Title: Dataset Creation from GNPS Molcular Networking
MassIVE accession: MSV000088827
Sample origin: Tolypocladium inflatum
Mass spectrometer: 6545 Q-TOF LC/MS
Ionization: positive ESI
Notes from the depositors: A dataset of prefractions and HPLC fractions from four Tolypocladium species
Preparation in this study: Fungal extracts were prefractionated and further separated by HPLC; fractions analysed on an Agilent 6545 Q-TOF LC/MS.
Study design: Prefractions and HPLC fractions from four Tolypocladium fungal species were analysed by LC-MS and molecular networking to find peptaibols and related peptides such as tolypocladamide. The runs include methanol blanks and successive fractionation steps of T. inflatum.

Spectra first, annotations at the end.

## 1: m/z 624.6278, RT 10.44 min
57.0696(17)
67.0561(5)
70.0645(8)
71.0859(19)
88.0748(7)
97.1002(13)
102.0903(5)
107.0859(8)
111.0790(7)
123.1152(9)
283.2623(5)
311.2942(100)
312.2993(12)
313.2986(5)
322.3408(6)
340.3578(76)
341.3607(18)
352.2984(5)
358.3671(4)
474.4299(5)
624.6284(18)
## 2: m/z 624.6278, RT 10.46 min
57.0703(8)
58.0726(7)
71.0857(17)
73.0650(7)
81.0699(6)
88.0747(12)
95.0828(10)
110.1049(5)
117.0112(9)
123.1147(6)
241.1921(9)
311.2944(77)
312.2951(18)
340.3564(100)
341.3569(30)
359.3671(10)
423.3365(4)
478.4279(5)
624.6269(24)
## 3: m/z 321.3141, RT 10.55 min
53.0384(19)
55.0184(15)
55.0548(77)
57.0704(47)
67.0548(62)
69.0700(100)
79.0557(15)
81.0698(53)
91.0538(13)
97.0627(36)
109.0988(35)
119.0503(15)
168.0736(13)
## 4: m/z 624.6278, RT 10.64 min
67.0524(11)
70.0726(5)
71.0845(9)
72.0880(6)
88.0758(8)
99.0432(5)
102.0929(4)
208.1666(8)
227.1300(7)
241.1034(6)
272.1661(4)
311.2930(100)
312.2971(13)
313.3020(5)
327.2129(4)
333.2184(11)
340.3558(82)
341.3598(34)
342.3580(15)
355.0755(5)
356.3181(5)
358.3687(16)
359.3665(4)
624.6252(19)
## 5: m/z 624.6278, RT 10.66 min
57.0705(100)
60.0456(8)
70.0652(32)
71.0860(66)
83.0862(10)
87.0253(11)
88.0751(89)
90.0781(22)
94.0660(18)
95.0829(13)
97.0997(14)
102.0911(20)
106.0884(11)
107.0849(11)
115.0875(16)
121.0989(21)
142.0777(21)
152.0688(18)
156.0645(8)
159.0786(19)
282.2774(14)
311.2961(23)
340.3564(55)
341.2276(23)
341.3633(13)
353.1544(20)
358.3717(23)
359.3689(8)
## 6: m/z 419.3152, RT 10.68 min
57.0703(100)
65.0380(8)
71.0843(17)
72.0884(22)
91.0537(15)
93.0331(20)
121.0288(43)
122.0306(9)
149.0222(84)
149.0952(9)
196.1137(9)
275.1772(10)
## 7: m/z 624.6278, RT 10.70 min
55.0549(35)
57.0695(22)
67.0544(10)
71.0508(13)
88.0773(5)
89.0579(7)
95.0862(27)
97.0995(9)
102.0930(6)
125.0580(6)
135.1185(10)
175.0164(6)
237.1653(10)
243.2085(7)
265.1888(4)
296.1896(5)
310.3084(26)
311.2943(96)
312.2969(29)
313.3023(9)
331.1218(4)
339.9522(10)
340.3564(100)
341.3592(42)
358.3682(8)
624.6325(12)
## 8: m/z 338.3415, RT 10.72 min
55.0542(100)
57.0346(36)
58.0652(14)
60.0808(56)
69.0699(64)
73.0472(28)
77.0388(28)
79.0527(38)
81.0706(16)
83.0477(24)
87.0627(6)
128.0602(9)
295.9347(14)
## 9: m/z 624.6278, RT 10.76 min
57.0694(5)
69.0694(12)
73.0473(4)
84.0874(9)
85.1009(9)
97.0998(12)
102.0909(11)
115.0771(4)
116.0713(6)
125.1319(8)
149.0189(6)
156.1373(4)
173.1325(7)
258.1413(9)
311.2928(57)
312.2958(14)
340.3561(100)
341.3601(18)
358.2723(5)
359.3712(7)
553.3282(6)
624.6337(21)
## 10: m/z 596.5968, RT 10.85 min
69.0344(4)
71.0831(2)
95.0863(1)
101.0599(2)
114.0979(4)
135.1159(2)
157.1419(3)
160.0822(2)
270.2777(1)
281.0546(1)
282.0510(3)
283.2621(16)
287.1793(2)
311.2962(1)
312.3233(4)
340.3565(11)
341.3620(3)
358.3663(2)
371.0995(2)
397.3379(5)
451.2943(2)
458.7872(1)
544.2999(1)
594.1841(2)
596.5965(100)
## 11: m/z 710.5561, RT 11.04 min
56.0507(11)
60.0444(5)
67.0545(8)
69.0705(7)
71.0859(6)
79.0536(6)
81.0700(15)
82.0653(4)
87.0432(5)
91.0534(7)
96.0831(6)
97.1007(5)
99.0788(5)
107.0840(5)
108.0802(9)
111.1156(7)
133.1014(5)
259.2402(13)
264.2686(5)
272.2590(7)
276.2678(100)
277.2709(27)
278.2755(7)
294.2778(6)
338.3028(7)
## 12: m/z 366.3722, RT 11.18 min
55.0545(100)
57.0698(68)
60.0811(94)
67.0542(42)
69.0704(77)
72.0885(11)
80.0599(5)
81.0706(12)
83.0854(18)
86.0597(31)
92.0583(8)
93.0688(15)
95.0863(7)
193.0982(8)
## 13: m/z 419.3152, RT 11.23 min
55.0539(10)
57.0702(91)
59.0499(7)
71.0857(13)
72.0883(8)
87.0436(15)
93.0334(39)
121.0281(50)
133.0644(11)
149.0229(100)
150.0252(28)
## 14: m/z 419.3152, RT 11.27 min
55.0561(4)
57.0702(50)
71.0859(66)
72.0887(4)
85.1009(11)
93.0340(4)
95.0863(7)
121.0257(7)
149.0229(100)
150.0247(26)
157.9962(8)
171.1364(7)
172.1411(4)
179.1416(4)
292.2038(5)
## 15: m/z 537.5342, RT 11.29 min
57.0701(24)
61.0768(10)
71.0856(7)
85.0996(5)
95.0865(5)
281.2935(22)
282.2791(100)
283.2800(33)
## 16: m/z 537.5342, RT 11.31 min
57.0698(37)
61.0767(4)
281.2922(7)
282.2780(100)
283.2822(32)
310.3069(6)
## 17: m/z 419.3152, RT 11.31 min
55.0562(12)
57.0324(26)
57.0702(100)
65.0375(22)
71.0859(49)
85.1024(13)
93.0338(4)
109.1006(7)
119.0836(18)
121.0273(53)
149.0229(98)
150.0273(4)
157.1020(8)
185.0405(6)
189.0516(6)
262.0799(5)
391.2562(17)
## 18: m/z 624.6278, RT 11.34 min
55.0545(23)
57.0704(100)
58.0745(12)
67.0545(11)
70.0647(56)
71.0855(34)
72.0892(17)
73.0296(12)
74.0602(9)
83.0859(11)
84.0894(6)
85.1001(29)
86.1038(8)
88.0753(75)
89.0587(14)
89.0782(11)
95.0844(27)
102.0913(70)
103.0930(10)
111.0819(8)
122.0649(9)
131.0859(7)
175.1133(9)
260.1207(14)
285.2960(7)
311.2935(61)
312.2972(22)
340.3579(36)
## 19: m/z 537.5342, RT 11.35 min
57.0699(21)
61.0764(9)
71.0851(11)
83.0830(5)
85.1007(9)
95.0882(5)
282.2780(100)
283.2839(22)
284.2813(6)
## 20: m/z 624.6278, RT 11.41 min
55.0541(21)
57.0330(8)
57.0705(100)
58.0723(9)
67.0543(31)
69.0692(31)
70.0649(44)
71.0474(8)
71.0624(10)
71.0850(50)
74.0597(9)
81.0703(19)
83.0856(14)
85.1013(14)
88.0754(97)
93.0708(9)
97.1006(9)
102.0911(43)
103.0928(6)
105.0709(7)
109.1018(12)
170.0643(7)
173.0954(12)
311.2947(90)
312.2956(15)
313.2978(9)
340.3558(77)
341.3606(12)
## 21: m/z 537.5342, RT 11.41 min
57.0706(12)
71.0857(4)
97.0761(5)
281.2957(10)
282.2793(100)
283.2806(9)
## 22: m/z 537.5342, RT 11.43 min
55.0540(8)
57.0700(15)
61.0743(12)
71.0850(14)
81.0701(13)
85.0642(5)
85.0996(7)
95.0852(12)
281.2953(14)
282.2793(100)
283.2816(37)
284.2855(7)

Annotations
1 (624.6278): Likely formula C40H81NO3 ([M+H]+, ion C40H82NO3+). Class: Fatty Acyls. (p = 0.93).
Ranked candidates for C40H81NO3 [M+H]+: 2-[2-hydroxyethyl(octadecyl)amino]ethyl octadecanoate, CCCCCCCCCCCCCCCCCCN(CCO)CCOC(=O)CCCCCCCCCCCCCCCCC (0.54); something else (0.46)
Fragment ions: 57.0696: C4H9+; 70.0645: C4H8N+; 71.0859: C5H11+; 88.0748: C4H10NO+; 97.1002: C7H13+; 102.0903: C5H12NO+; 107.0859: C8H11+; 283.2623: C18H35O2+; 311.2942: C20H39O2+; 340.3578: C22H46NO+; 358.3671: C22H48NO2+; 624.6284: C40H82NO3+ precursor
2 (624.6278): Likely formula C40H81NO3 ([M+H]+, ion C40H82NO3+). (p = 0.93).
Ranked candidates for C40H81NO3 [M+H]+: 2-[2-hydroxyethyl(octadecyl)amino]ethyl octadecanoate, CCCCCCCCCCCCCCCCCCN(CCO)CCOC(=O)CCCCCCCCCCCCCCCCC (0.54); something else (0.46)
Fragment ions: 57.0703: C4H9+; 71.0857: C5H11+; 73.0650: C4H9O+; 81.0699: C6H9+; 88.0747: C4H10NO+; 311.2944: C20H39O2+; 340.3564: C22H46NO+; 624.6269: C40H82NO3+ precursor
3 (321.3141): Ion formula C22H41O+; adduct and structure open.
Fragment ions: 53.0384: C4H5+; 55.0184: C3H3O+; 55.0548: C4H7+; 57.0704: C4H9+; 67.0548: C5H7+; 69.0700: C5H9+; 81.0698: C6H9+; 91.0538: C7H7+
4 (624.6278): Likely formula C40H81NO3 ([M+H]+, ion C40H82NO3+).
Ranked candidates for C40H81NO3 [M+H]+: 2-[2-hydroxyethyl(octadecyl)amino]ethyl octadecanoate, CCCCCCCCCCCCCCCCCCN(CCO)CCOC(=O)CCCCCCCCCCCCCCCCC (0.53); something else (0.47)
Fragment ions: 71.0845: C5H11+; 88.0758: C4H10NO+; 99.0432: C5H7O2+; 311.2930: C20H39O2+; 340.3558: C22H46NO+; 358.3687: C22H48NO2+; 624.6252: C40H82NO3+ precursor
5 (624.6278): Ion formula C40H82NO3+; adduct and structure open. Class: Fatty Acyls.
Ranked candidates for C40H81NO3 [M+H]+: 2-[2-hydroxyethyl(octadecyl)amino]ethyl octadecanoate, CCCCCCCCCCCCCCCCCCN(CCO)CCOC(=O)CCCCCCCCCCCCCCCCC (0.44); something else (0.56)
Fragment ions: 57.0705: C4H9+; 70.0652: C4H8N+; 71.0860: C5H11+; 83.0862: C6H11+; 88.0751: C4H10NO+; 94.0660: C6H8N+; 102.0911: C5H12NO+; 107.0849: C8H11+; 282.2774: C18H36NO+; 340.3564: C22H46NO+
6 (419.3152): C26H42O4, seen as [M+H]+. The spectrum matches Diisononyl phthalate, CC(C)CCCCCCOC(=O)c1ccccc1C(=O)OCCCCCCC(C)C (MSI level 2). Isomers are not excluded. (Benzene and substituted derivatives).
Fragment ions: 57.0703: C4H9+; 65.0380: C5H5+; 93.0331: C6H5O+; 121.0288: C7H5O2+; 149.0222: C8H5O3+
7 (624.6278): Likely formula C40H81NO3 ([M+H]+, ion C40H82NO3+). Class: Fatty Acyls. (p = 0.91).
Ranked candidates for C40H81NO3 [M+H]+: 2-[2-hydroxyethyl(octadecyl)amino]ethyl octadecanoate, CCCCCCCCCCCCCCCCCCN(CCO)CCOC(=O)CCCCCCCCCCCCCCCCC (0.53); something else (0.47)
Fragment ions: 55.0549: C4H7+; 57.0695: C4H9+; 67.0544: C5H7+; 95.0862: C7H11+; 310.3084: C20H40NO+; 311.2943: C20H39O2+; 340.3564: C22H46NO+; 358.3682: C22H48NO2+; 624.6325: C40H82NO3+ precursor
8 (338.3415): Ion formula C22H44NO+; adduct and structure open.
Fragment ions: 55.0542: C4H7+; 58.0652: C3H8N+; 60.0808: C3H10N+; 69.0699: C5H9+; 77.0388: C6H5+; 81.0706: C6H9+
9 (624.6278): Likely formula C40H81NO3 ([M+H]+, ion C40H82NO3+).
Ranked candidates for C40H81NO3 [M+H]+: 2-[2-hydroxyethyl(octadecyl)amino]ethyl octadecanoate, CCCCCCCCCCCCCCCCCCN(CCO)CCOC(=O)CCCCCCCCCCCCCCCCC (0.53); something else (0.47)
Fragment ions: 57.0694: C4H9+; 69.0694: C5H9+; 85.1009: C6H13+; 102.0909: C5H12NO+; 116.0713: C5H10NO2+; 125.1319: C9H17+; 156.1373: C9H18NO+; 173.1325: C13H17+; 311.2928: C20H39O2+; 340.3561: C22H46NO+; 624.6337: C40H82NO3+ precursor
10 (596.5968): Ion formula C38H78NO3+; adduct and structure open.
Ranked candidates for C38H77NO3 [M+H]+: pentatriacontan-18-yl N-(2-hydroxyethyl)carbamate, CCCCCCCCCCCCCCCCCC(CCCCCCCCCCCCCCCCC)OC(=O)NCCO (0.07); 2-[2-hydroxyethyl(octadecyl)amino]ethyl hexadecanoate, CCCCCCCCCCCCCCCCCCN(CCO)CCOC(=O)CCCCCCCCCCCCCCC (0.03); something else (0.90)
Fragment ions: 69.0344: C4H5O+; 95.0863: C7H11+; 101.0599: C5H9O2+; 135.1159: C10H15+; 270.2777: C17H36NO+; 283.2621: C18H35O2+; 340.3565: C22H46NO+; 358.3663: C22H48NO2+; 596.5965: C38H78NO3+ precursor
11 (710.5561): Ion formula C41H76NO8+; adduct and structure open. Class: Sphingolipids.
Fragment ions: 60.0444: C2H6NO+; 67.0545: C5H7+; 69.0705: C5H9+; 71.0859: C5H11+; 79.0536: C6H7+; 81.0700: C6H9+; 82.0653: C5H8N+; 87.0432: C4H7O2+; 91.0534: C7H7+; 97.1007: C7H13+; 108.0802: C7H10N+; 133.1014: C10H13+; 259.2402: C19H31+; 264.2686: C18H34N+; 272.2590: C16H34NO2+; 276.2678: C19H34N+; 294.2778: C19H36NO+; 338.3028: C21H40NO2+
12 (366.3722): Ion formula probably C24H48NO+.
Fragment ions: 55.0545: C4H7+; 57.0698: C4H9+; 60.0811: C3H10N+; 67.0542: C5H7+; 69.0704: C5H9+; 81.0706: C6H9+; 83.0854: C6H11+; 86.0597: C4H8NO+; 93.0688: C7H9+; 95.0863: C7H11+
13 (419.3152): Level 3: C26H42O4 | [M+H]+ | Diisononyl phthalate or isomer | CC(C)CCCCCCOC(=O)c1ccccc1C(=O)OCCCCCCC(C)C. (Benzenoids > Benzene and substituted derivatives).
Fragment ions: 57.0702: C4H9+; 71.0857: C5H11+; 93.0334: C6H5O+; 121.0281: C7H5O2+; 149.0229: C8H5O3+
14 (419.3152): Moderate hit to Diisononyl phthalate, CC(C)CCCCCCOC(=O)c1ccccc1C(=O)OCCCCCCC(C)C; C26H42O4 as [M+H]+. The formula is firmer than the structure. Class: Benzene and substituted derivatives.
Fragment ions: 57.0702: C4H9+; 71.0859: C5H11+; 85.1009: C6H13+; 149.0229: C8H5O3+
15 (537.5342): Ion formula C34H69N2O2+; adduct and structure open.
Fragment ions: 57.0701: C4H9+; 61.0768: C2H9N2+; 71.0856: C5H11+; 281.2935: C18H37N2+; 282.2791: C18H36NO+
16 (537.5342): Likely formula C34H68N2O2 ([M+H]+, ion C34H69N2O2+).
Ranked candidates for C34H68N2O2 [M+H]+: N-[2-(hexadecanoylamino)ethyl]hexadecanamide, CCCCCCCCCCCCCCCC(=O)NCCNC(=O)CCCCCCCCCCCCCCC (0.50); something else (0.50)
Fragment ions: 57.0698: C4H9+; 61.0767: C2H9N2+; 282.2780: C18H36NO+
17 (419.3152): Level 3: C26H42O4 | [M+H]+ | Diisononyl phthalate or isomer | CC(C)CCCCCCOC(=O)c1ccccc1C(=O)OCCCCCCC(C)C. (Benzenoids > Benzene and substituted derivatives).
Fragment ions: 57.0702: C4H9+; 65.0375: C5H5+; 71.0859: C5H11+; 93.0338: C6H5O+; 121.0273: C7H5O2+; 149.0229: C8H5O3+
18 (624.6278): Ion formula C40H82NO3+; adduct and structure open. Class: Fatty Acyls. (p = 0.99).
Ranked candidates for C40H81NO3 [M+H]+: 2-[2-hydroxyethyl(octadecyl)amino]ethyl octadecanoate, CCCCCCCCCCCCCCCCCCN(CCO)CCOC(=O)CCCCCCCCCCCCCCCCC (0.29); something else (0.71)
Fragment ions: 55.0545: C4H7+; 57.0704: C4H9+; 67.0545: C5H7+; 70.0647: C4H8N+; 71.0855: C5H11+; 74.0602: C3H8NO+; 83.0859: C6H11+; 85.1001: C6H13+; 88.0753: C4H10NO+; 102.0913: C5H12NO+; 131.0859: C10H11+; 311.2935: C20H39O2+; 340.3579: C22H46NO+
19 (537.5342): Ion formula C34H69N2O2+; adduct and structure open.
Fragment ions: 57.0699: C4H9+; 61.0764: C2H9N2+; 71.0851: C5H11+; 85.1007: C6H13+; 282.2780: C18H36NO+
20 (624.6278): Ion formula C40H82NO3+; adduct and structure open. Class: Fatty Acyls.
Ranked candidates for C40H81NO3 [M+H]+: 2-[2-hydroxyethyl(octadecyl)amino]ethyl octadecanoate, CCCCCCCCCCCCCCCCCCN(CCO)CCOC(=O)CCCCCCCCCCCCCCCCC (0.29); something else (0.71)
Fragment ions: 55.0541: C4H7+; 57.0330: C3H5O+; 57.0705: C4H9+; 67.0543: C5H7+; 69.0692: C5H9+; 70.0649: C4H8N+; 71.0850: C5H11+; 74.0597: C3H8NO+; 81.0703: C6H9+; 83.0856: C6H11+; 85.1013: C6H13+; 88.0754: C4H10NO+; 97.1006: C7H13+; 102.0911: C5H12NO+; 109.1018: C8H13+; 311.2947: C20H39O2+; 340.3558: C22H46NO+
21 (537.5342): Ion formula C34H69N2O2+; adduct and structure open. (p = 1.00).
Fragment ions: 57.0706: C4H9+; 71.0857: C5H11+; 97.0761: C5H9N2+; 281.2957: C18H37N2+; 282.2793: C18H36NO+
22 (537.5342): Ion formula C34H69N2O2+; adduct and structure open. (p = 1.00).
Fragment ions: 55.0540: C4H7+; 57.0700: C4H9+; 71.0850: C5H11+; 81.0701: C6H9+; 85.0642: C5H9O+; 95.0852: C7H11+; 281.2953: C18H37N2+; 282.2793: C18H36NO+
